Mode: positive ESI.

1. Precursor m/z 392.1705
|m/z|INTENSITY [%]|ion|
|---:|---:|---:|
|95.049|24|C6H7O+|
|105.033|91|C7H5O+|
|123.044|100|C7H7O2+|
|149.023|8|C8H5O3+|
|150.027|3||
|150.092|3||
Ion formula C20H26NO7+; adduct and structure open. Class: Benzene and substituted derivatives. (p = 0.98). It comes off at 8.9 min.

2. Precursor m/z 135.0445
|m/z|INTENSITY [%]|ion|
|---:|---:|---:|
|51.023|30|C4H3+|
|53.039|7|C4H5+|
|55.054|9||
|67.054|15||
|77.038|51|C6H5+|
|79.054|63|C6H7+|
|91.054|45|C7H7+|
|93.070|18||
|95.049|100||
|103.054|15||
|105.033|24|C7H5O+|
|105.070|13||
|107.086|13||
|135.044|42|C8H7O2+ (precursor)|
Ion formula C8H7O2+; adduct and structure open. (p = 1.00). It comes off at 9.1 min.

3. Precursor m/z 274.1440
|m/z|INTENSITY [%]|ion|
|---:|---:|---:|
|57.070|9|C4H9+ (piece *CC(C)C)|
|115.054|21|C9H7+|
|117.070|5|C9H9+|
|135.044|100|C8H7O2+|
|143.049|17|C10H7O+|
|145.065|6|C10H9O+|
|150.055|2|C8H8NO2+|
|159.044|5|C10H7O2+|
|171.044|14|C11H7O2+|
|173.060|7|C11H9O2+ (piece *C=CC=Cc1ccc2c(c1)OCO2)|
|201.055|48|C12H9O3+ (piece *C(=O)C=CC=Cc1ccc2c(c1)OCO2)|
[M+H]+ of Piperlonguminine (C16H19NO3); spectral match. CC(C)CNC(=O)C=CC=Cc1ccc2c(c1)OCO2. (Organoheterocyclic compounds / Benzodioxoles). It comes off at 9.1 min.

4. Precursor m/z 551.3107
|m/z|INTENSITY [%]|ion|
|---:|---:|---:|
|74.096|3|C4H12N+ (piece *NCC(C)C)|
|135.044|46|C8H7O2+|
|152.070|13||
|161.060|3|C10H9O2+ (piece *CC=Cc1ccc2c(c1)OCO2)|
|203.070|8|C12H11O3+ (piece *C(=O)CCC=Cc1ccc2c(c1)OCO2)|
|276.125|3||
|276.159|100|C16H22NO3+|
|276.195|2||
Level 2: N-Isobutyl-5-(1,3-benzodioxol-5-yl)-4-pentenamide | C16H21NO3 | [2M+H]+ | CC(C)CNC(=O)CCC=Cc1ccc2c(c1)OCO2. (Organoheterocyclic compounds / Benzodioxoles). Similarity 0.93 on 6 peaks. It comes off at 9.1 min.

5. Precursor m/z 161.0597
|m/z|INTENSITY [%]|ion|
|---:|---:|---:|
|55.934|7||
|57.933|4||
|61.928|5||
|65.038|4||
|66.047|5||
|68.997|8|C3HO2+|
|77.038|4|C6H5+|
|78.930|38||
|79.054|19|C6H7+|
|89.039|4||
|90.046|27|C7H6+•|
|91.054|72|C7H7+|
|95.049|21|C6H7O+|
|96.941|18||
|102.046|4||
|103.054|53|C8H7+|
|105.033|38|C7H5O+|
|105.070|24|C8H9+|
|115.054|100|C9H7+|
|116.062|9||
|118.041|71|C8H6O+•|
|119.086|5||
|119.957|5||
|131.049|10|C9H7O+|
|133.065|23|C9H9O+|
|146.036|8||
|146.084|13||
|161.060|10|C10H9O2+ (precursor)|
Ion formula C10H9O2+; adduct and structure open. (p = 1.00). It comes off at 9.1 min.

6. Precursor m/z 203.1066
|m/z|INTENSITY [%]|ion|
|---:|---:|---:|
|55.054|6|C4H7+|
|67.054|7|C5H7+|
|79.054|7|C6H7+|
|81.070|12|C6H9+|
|91.054|8|C7H7+|
|93.070|6|C7H9+|
|95.085|17|C7H11+|
|105.070|27|C8H9+|
|107.085|6|C8H11+|
|109.101|7||
|115.054|10|C9H7+|
|119.086|15|C9H11+|
|128.062|49|C10H8+•|
|129.069|7|C10H9+|
|133.101|10|C10H13+|
|142.078|8||
|143.086|100|C11H11+|
|145.065|16|C10H9O+|
|145.101|16|C11H13+|
|147.117|10|C11H15+|
|160.052|6||
|160.088|12|C11H12O+•|
|171.081|14|C12H11O+|
|172.088|10|C12H12O+•|
|173.060|13|C11H9O2+|
|174.067|7||
|188.083|82|C12H12O2+•|
|203.107|12|C13H15O2+ (precursor)|
Ion formula C13H15O2+; adduct and structure open. (p = 0.99). It comes off at 9.2 min.

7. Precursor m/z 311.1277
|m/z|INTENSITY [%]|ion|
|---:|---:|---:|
|91.054|12|C7H7+|
|103.054|19|C8H7+|
|107.049|14|C7H7O+|
|119.049|6|C8H7O+|
|131.049|15|C9H7O+|
|131.085|11|C10H11+|
|133.065|5|C9H9O+|
|137.060|21|C8H9O2+|
|141.070|6|C11H9+|
|144.057|5||
|145.065|6|C10H9O+|
|147.044|6|C9H7O2+|
|148.051|5||
|149.060|13|C9H9O2+|
|151.039|13|C8H7O3+|
|159.080|40|C11H11O+|
|161.060|6|C10H9O2+|
|163.075|5|C10H11O2+|
|164.083|8||
|175.075|5|C11H11O2+|
|187.076|20|C12H11O2+|
|209.096|9|C15H13O+|
|227.071|7|C14H11O3+|
|241.122|6|C16H17O2+|
|251.107|5|C17H15O2+|
|255.065|14|C15H11O4+|
|270.089|100|C16H14O4+•|
|283.133|8|C18H19O3+|
Ion formula C19H19O4+; adduct and structure open. (p = 1.00). It comes off at 9.2 min.

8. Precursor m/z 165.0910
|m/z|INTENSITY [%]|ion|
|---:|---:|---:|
|55.018|11|C3H3O+|
|65.038|5|C5H5+|
|67.054|4||
|68.997|3||
|77.038|6|C6H5+|
|79.054|52|C6H7+|
|81.070|5|C6H9+|
|91.054|7|C7H7+|
|94.041|9||
|95.049|17|C6H7O+|
|103.054|22|C8H7+|
|105.033|3||
|105.070|100|C8H9+|
|107.049|2||
|109.065|5|C7H9O+|
|111.044|3||
|122.036|11|C7H6O2+•|
|124.052|3||
|133.028|15||
|133.065|14|C9H9O+|
|137.060|43|C8H9O2+|
Ion formula C10H13O2+; adduct and structure open. Class: Phenols. (p = 1.00). It comes off at 9.2 min.

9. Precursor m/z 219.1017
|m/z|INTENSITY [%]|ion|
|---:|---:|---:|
|67.054|6|C5H7+|
|79.054|5|C6H7+|
|81.069|10|C6H9+|
|91.054|47|C7H7+|
|93.069|11|C7H9+|
|95.085|8|C7H11+|
|105.069|23|C8H9+|
|107.085|13|C8H11+|
|115.054|11|C9H7+|
|116.062|10|C9H8+•|
|117.070|15|C9H9+|
|119.085|18|C9H11+|
|121.101|6|C9H13+|
|129.070|9|C10H9+|
|131.085|59|C10H11+|
|133.101|8|C10H13+|
|135.080|6|C9H11O+|
|141.070|10|C11H9+|
|144.057|10|C10H8O+•|
|145.064|11|C10H9O+|
|145.101|9|C11H13+|
|159.080|64|C11H11O+|
|159.117|14||
|163.039|98|C9H7O3+|
|174.074|9||
|178.062|100|C10H10O3+•|
|187.075|13|C12H11O2+|
|188.083|7||
Ion formula C13H15O3+; adduct and structure open. (p = 0.99). It comes off at 9.2 min.

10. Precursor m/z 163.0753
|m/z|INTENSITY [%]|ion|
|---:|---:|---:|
|53.002|11|C3HO+|
|53.038|3||
|55.018|7|C3H3O+|
|65.038|4|C5H5+|
|67.054|3||
|77.038|7|C6H5+|
|79.054|47|C6H7+|
|80.930|3||
|91.054|30|C7H7+|
|95.049|38|C6H7O+|
|98.955|2||
|103.054|32|C8H7+|
|105.070|20|C8H9+|
|107.049|100|C7H7O+|
|115.054|18|C9H7+|
|116.966|4||
|120.057|3||
|133.064|2||
|135.044|4||
Ion formula C10H11O2+; adduct and structure open. (p = 1.00). It comes off at 9.2 min.

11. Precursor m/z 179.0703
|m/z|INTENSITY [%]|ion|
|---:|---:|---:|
|55.018|3||
|55.934|18||
|65.038|12|C5H5+|
|66.046|20||
|67.054|8|C5H7+|
|68.997|8|C3HO2+|
|77.038|2||
|79.054|7|C6H7+|
|91.054|100|C7H7+|
|94.041|7||
|95.049|11|C6H7O+|
|108.057|4||
|109.065|2||
|119.049|57|C8H7O+|
|123.044|4|C7H7O2+|
|123.080|2||
|128.951|3||
|147.044|14|C9H7O2+|
|151.075|2||
Ion formula C10H11O3+; adduct and structure open. May be an in-source fragment. (p = 1.00). It comes off at 9.2 min.

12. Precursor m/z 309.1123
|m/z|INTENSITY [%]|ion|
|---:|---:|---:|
|68.997|11|C3HO2+|
|79.054|5|C6H7+|
|91.054|19|C7H7+|
|103.054|47|C8H7+|
|105.070|9|C8H9+|
|115.054|6|C9H7+|
|117.070|6|C9H9+|
|119.049|15|C8H7O+|
|129.070|7|C10H9+|
|131.049|50|C9H7O+|
|131.085|31|C10H11+|
|133.065|12|C9H9O+|
|135.044|90|C8H7O2+|
|141.070|17|C11H9+|
|144.057|13|C10H8O+•|
|145.065|10|C10H9O+|
|147.044|25|C9H7O2+|
|149.023|23|C8H5O3+|
|149.060|17|C9H9O2+|
|159.080|100|C11H11O+|
|161.060|31|C10H9O2+|
|162.067|39|C10H10O2+•|
|173.060|10|C11H9O2+|
|185.060|6|C12H9O2+|
|187.075|62|C12H11O2+|
|233.096|5|C17H13O+|
|268.073|7||
|309.112|12|C19H17O4+ (precursor)|
C19H17O4+; most likely C19H16O4 as [M+H]+. No structure assigned. (p = 0.83). It comes off at 9.2 min.

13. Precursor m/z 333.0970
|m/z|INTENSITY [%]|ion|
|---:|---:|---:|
|84.001|3||
|95.049|21|C6H7O+|
|105.033|100|C7H5O+|
|123.044|35|C7H7O2+|
|210.869|5||
Ion formula C17H17O7+; adduct and structure open. (p = 0.99). It comes off at 9.3 min.

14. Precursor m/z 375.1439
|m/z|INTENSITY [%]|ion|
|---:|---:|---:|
|67.054|11|C5H7+|
|77.038|2||
|79.054|5|C6H7+|
|95.049|50|C6H7O+|
|95.085|14|C7H11+|
|105.033|100|C7H5O+|
|105.070|2||
|107.049|11|C7H7O+|
|123.044|41|C7H7O2+|
|123.080|9|C8H11O+|
|139.075|7|C8H11O2+|
|151.075|48|C9H11O2+|
Ion formula C20H23O7+; adduct and structure open. Class: Benzene and substituted derivatives. (p = 0.99). It comes off at 9.3 min.
Possible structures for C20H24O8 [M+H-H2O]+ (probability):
- CCOC1C=CC(OC(C)=O)C(OC(C)=O)C1(O)COC(=O)c1ccccc1, p=0.28
- something else, p=0.72

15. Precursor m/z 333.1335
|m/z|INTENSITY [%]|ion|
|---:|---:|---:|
|67.054|4||
|69.962|4||
|95.049|22|C6H7O+|
|105.033|100|C7H5O+|
|123.044|40|C7H7O2+|
|151.075|11|C9H11O2+|
|210.869|4||
|301.739|4||
Ion formula C18H21O6+; adduct and structure open. Class: Benzene and substituted derivatives. (p = 0.99). It comes off at 9.4 min.

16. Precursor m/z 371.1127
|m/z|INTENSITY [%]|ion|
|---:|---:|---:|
|133.065|11|C9H9O+|
|135.044|63|C8H7O2+|
|136.052|7||
|149.060|9|C9H9O2+|
|150.068|8||
|151.076|35|C9H11O2+|
|152.047|14|C8H8O3+•|
|161.060|13|C10H9O2+|
|162.068|9||
|165.055|60|C9H9O3+|
|165.091|100|C10H13O2+|
|166.063|10|C9H10O3+•|
|167.071|48|C9H11O3+|
|173.060|11|C11H9O2+|
|174.068|8||
|181.086|13|C10H13O3+|
|186.105|6||
|188.083|10|C12H12O2+•|
|189.091|23|C12H13O2+|
|191.107|10|C12H15O2+|
|192.078|9||
|193.086|12|C11H13O3+|
|201.091|13|C13H13O2+|
|202.099|21|C13H14O2+•|
|203.107|11|C13H15O2+|
|217.123|20||
|221.118|6||
|233.118|7||
Ion formula probably C20H19O7+. (p = 0.70). It comes off at 9.4 min.

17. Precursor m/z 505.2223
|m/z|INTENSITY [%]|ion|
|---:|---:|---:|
|107.049|3||
|131.049|9|C9H7O+|
|133.028|12|C8H5O2+|
|137.060|64|C8H9O2+|
|143.086|6|C11H11+|
|145.065|3||
|148.052|4||
|151.075|38|C9H11O2+|
|153.054|9|C8H9O3+|
|163.075|37|C10H11O2+|
|165.055|32|C9H9O3+|
|165.091|8|C10H13O2+|
|171.080|28|C12H11O+|
|175.075|6|C11H11O2+|
|177.055|46|C10H9O3+|
|177.091|9|C11H13O2+|
|188.083|24|C12H12O2+•|
|191.106|4|C12H15O2+|
|202.098|4||
|203.107|71|C13H15O2+|
|217.123|6|C14H17O2+|
|219.102|6|C13H15O3+|
|263.106|3||
|286.121|5||
|295.133|7|C19H19O3+|
|298.120|4||
|327.159|100|C20H23O4+|
|341.175|4||
Ion formula C30H33O7+; adduct and structure open. (p = 0.94). It comes off at 9.4 min.

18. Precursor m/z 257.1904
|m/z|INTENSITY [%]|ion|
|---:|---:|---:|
|55.054|10|C4H7+|
|67.054|6|C5H7+|
|69.070|10|C5H9+|
|71.049|6|C4H7O+|
|79.054|9|C6H7+|
|81.070|10|C6H9+|
|91.054|10|C7H7+|
|93.070|25|C7H9+|
|95.049|9|C6H7O+|
|95.085|14|C7H11+|
|105.070|26|C8H9+|
|107.085|23|C8H11+|
|109.065|8|C7H9O+|
|109.101|12|C8H13+|
|117.070|8|C9H9+|
|119.086|30|C9H11+|
|121.101|100|C9H13+|
|131.086|20|C10H11+|
|133.101|10|C10H13+|
|135.081|14|C9H11O+|
|143.086|21|C11H11+|
|145.101|20|C11H13+|
|157.101|23|C12H13+|
|159.117|16|C12H15+|
|169.102|13|C13H13+|
|171.117|12|C13H15+|
|173.133|21|C13H17+|
|199.149|15||
Ion formula C18H25O+; adduct and structure open. Class: Prenol lipids. (p = 1.00). It comes off at 9.4 min.

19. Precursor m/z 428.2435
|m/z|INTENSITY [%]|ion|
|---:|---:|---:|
|81.070|9|C6H9+|
|93.070|9|C7H9+|
|95.085|14|C7H11+|
|105.070|10|C8H9+|
|107.085|20|C8H11+|
|109.101|8|C8H13+|
|119.085|10|C9H11+|
|121.101|12|C9H13+|
|131.085|14|C10H11+|
|136.039|47|C7H6NO2+|
|145.101|25|C11H13+|
|147.117|8|C11H15+|
|159.117|24|C12H15+|
|173.132|10|C13H17+|
|186.092|7|C12H12NO+|
|187.148|10|C14H19+|
|200.107|9|C13H14NO+|
|201.164|100|C15H21+|
|210.076|12|C10H12NO4+|
|226.123|8|C15H16NO+|
|294.185|19|C20H24NO+|
|296.165|33|C19H22NO2+|
|308.201|19|C21H26NO+|
|309.208|7||
|312.196|8|C20H26NO2+|
|336.195|56|C22H26NO2+|
|354.206|20|C22H28NO3+|
|410.232|9|C25H32NO4+|
Ion formula C25H34NO5+; adduct and structure open. (p = 0.99). It comes off at 9.5 min.

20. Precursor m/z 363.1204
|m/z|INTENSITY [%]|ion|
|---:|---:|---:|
|77.038|3||
|83.049|2||
|95.049|10|C6H7O+|
|105.033|100|C7H5O+|
|111.044|4||
|121.028|17|C7H5O2+|
|139.039|8|C7H7O3+|
|153.054|3||
|307.059|19||
|322.083|5||
Ion formula C20H20NaO5+; adduct and structure open. Another ion of the same compound would help confirm this. (p = 0.98). It comes off at 9.5 min.

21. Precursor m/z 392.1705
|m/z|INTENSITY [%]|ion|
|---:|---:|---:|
|90.966|2||
|95.049|14|C6H7O+|
|105.033|100|C7H5O+|
|123.044|56|C7H7O2+|
|149.023|23|C8H5O3+|
|150.027|15||
|340.791|2||
|346.365|3||
Ion formula C20H26NO7+; adduct and structure open. Class: Benzene and substituted derivatives. (p = 0.98). It comes off at 9.5 min.

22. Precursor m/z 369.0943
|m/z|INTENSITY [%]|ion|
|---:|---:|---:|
|67.054|4||
|95.049|30|C6H7O+|
|105.033|100|C7H5O+|
|123.044|95|C7H7O2+|
|167.032|2||
|309.074|5|C18H13O5+|
C18H18NaO7+; most likely C18H18O7 as [M+Na]+. No structure assigned. Class: Benzene and substituted derivatives. (p = 0.98). It comes off at 9.5 min.
Possible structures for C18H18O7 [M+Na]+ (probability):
- CC(=O)OC1C=CC2OC2(COC(=O)c2ccccc2)C1OC(C)=O, p=0.13
- CC(=O)OC(OC(=O)c1ccccc1)C1=CC=CC(O)C1OC(C)=O, p=0.07
- CC(=O)OCC1C=CC(=O)C(OC(=O)c2ccccc2)C1OC(C)=O, p=0.04
- something else, p=0.76

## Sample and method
Sample origin: Piper
MS platform: Orbitrap ID-X
Preparation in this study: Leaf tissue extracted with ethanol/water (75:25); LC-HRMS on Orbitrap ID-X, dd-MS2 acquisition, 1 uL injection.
Run details: material: leaf; extract: ethanol/water 75:25; method: LC-HRMS Orbitrap ID-X, dd-MS2, 1 uL injection
Project: Piper Plants LC-HRMS Screening
Repository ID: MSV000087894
